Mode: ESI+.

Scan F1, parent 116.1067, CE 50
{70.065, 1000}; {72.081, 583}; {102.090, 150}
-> Ion formula C6H14NO+; adduct and structure open. Confidence 1.00. tR 459 s.
Peaks: 70.065 = C4H8N+; 72.081 = C4H10N+

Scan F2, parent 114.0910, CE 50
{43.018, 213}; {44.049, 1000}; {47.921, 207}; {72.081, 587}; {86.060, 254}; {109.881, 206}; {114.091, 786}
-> Ion formula C6H12NO+; adduct and structure open. Confidence 0.97. tR 455 s.
Peaks: 43.018 = C2H3O+; 44.049 = C2H6N+; 72.081 = C4H10N+; 86.060 = C4H8NO+; 114.091 = C6H12NO+ precursor

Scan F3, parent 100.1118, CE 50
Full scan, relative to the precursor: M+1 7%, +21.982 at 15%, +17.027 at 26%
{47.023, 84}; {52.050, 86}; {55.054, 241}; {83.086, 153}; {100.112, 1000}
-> Ion formula C6H14N+; adduct and structure open. Confidence 1.00. tR 458 s.
Peaks: 55.054 = C4H7+; 83.086 = C6H11+; 100.112 = C6H14N+ precursor

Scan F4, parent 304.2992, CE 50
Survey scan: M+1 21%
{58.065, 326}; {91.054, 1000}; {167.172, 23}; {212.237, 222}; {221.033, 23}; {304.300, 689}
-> Benzododecinium, CCCCCCCCCCCC[N+](C)(C)Cc1ccccc1 or a close isomer (C21H38N, [M]+). Confidence 0.97. tR 455 s.
Peaks: 58.065 = C3H8N+; 91.054 = C7H7+; 212.237 = C14H30N+; 304.300 = C21H38N+ precursor
Structure candidates for C21H38N [M]+, most likely first: 0.97 Benzododecinium, CCCCCCCCCCCC[N+](C)(C)Cc1ccccc1; 0.03 none of these

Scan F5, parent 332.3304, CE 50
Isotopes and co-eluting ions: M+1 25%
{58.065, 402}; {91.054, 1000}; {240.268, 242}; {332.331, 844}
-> Benzyl-dimethyl-tetradecylammonium, CCCCCCCCCCCCCC[N+](C)(C)Cc1ccccc1 or a close isomer (C23H42N, [M]+). Confidence 0.97. tR 454 s.
Peaks: 58.065 = C3H8N+; 91.054 = C7H7+; 240.268 = C16H34N+; 332.331 = C23H42N+ precursor
Structure candidates for C23H42N [M]+, most likely first: 0.97 Benzyl-dimethyl-tetradecylammonium, CCCCCCCCCCCCCC[N+](C)(C)Cc1ccccc1; 0.03 none of these

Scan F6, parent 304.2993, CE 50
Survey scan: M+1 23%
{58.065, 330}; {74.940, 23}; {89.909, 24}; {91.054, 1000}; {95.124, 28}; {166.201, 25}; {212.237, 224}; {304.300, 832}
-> Ion formula C21H38N+; adduct and structure open. Confidence 1.00. tR 459 s.
Peaks: 58.065 = C3H8N+; 91.054 = C7H7+; 212.237 = C14H30N+; 304.300 = C21H38N+ precursor

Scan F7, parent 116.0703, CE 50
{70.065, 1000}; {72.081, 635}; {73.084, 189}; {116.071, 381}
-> Proline, O=C(O)C1CCCN1; C5H9NO2, [M+H]+. No standard was run. Class: Carboxylic acids and derivatives. Confidence 0.94. tR 454 s.
Peaks: 70.065 = C4H8N+ pyrrolinium (proline/pyrrolidine immonium); 72.081 = C4H10N+; 116.071 = C5H10NO2+ precursor
Structure candidates for C5H9NO2 [M+H]+, most likely first: 0.94 Proline, O=C(O)C1CCCN1; 0.06 none of these

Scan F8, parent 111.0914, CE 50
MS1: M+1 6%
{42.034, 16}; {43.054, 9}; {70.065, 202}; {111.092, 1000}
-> Ion formula C6H11N2+; adduct and structure open. Confidence 0.99. tR 456 s.
Peaks: 42.034 = C2H4N+; 43.054 = C3H7+; 70.065 = C4H8N+; 111.092 = C6H11N2+ precursor

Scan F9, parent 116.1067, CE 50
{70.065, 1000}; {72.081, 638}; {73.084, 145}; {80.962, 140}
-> Ion formula C6H14NO+; adduct and structure open. Confidence 1.00. tR 452 s.
Peaks: 70.065 = C4H8N+; 72.081 = C4H10N+

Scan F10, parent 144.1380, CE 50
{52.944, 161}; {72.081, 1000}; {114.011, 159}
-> Ion formula C8H18NO+; adduct and structure open. Confidence 0.99. tR 457 s.
Peaks: 72.081 = C4H10N+

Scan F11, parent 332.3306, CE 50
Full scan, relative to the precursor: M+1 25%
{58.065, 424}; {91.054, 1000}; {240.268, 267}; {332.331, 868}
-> Ion formula C23H42N+; adduct and structure open. Class: Benzene and substituted derivatives. Confidence 1.00. tR 458 s.
Peaks: 58.065 = C3H8N+; 91.054 = C7H7+; 240.268 = C16H34N+; 332.331 = C23H42N+ precursor

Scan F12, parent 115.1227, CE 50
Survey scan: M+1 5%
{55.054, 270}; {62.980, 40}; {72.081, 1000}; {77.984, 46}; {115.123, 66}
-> Ion formula C6H15N2+; adduct and structure open. Confidence 1.00. tR 453 s.
Peaks: 55.054 = C4H7+; 72.081 = C4H10N+; 115.123 = C6H15N2+ precursor

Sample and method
Instrument: Thermo Orbitrap Exploris 240
Run type: blank
Title: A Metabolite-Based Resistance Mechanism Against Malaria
